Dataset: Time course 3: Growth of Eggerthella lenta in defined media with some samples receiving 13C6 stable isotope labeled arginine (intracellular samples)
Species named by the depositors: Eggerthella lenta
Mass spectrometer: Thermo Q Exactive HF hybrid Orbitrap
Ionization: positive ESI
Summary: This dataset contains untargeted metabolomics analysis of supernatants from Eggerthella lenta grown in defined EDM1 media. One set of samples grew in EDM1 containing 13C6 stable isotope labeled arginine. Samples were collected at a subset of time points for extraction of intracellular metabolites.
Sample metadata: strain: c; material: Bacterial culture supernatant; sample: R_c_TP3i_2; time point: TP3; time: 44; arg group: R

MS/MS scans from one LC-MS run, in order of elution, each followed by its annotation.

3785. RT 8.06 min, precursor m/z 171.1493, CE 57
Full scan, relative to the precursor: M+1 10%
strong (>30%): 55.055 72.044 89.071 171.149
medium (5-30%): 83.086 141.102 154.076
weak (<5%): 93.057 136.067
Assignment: Ion C9H19N2O+, likely [M+H]+ of C9H18N2O; structure open.
Possible structures for C9H18N2O [M+H]+ (probability): 3-Cyclohexyl-1,1-dimethylurea, CN(C)C(=O)NC1CCCCC1, p=0.27; none of these, p=0.73

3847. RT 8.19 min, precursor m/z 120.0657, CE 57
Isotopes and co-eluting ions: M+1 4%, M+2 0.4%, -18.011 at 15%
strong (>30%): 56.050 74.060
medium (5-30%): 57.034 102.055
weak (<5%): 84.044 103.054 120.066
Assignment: Ion C4H10NO3+, likely [M+H]+ of C4H9NO3; structure open. Likely class: Carboxylic acids and derivatives.
Possible structures for C4H9NO3 [M+H]+ (probability): threonine, CC(O)C(N)C(=O)O, p=0.16; none of these, p=0.84

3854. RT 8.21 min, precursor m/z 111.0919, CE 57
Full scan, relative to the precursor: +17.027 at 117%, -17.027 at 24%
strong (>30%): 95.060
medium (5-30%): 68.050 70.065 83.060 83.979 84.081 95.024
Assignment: Composition C6H11N2+; not identified further.

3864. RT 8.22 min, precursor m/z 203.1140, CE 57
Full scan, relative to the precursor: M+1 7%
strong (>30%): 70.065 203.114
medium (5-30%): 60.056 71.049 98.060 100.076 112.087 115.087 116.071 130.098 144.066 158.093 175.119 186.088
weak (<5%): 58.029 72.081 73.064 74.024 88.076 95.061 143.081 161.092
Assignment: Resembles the [M+H]+ spectrum of C4:0 N-Acyl Arginine (CCCC(=O)NC(CCCN=C(N)N)C(=O)O, m/z 245.1608); the precursor differs by -C3H6. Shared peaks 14, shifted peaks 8. So [M+H]+ of C7H14N4O3. Treat the relationship as a lead only.

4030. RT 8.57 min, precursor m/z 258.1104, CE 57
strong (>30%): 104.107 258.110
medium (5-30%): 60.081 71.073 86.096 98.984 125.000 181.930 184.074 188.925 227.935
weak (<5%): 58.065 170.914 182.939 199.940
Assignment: Neutral formula C8H20NO6P ([M+H]+); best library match Glycero-3-phosphocholine, SMILES C(COP(=O)([O-])OCC(O)CO)[N+](C)(C)C.
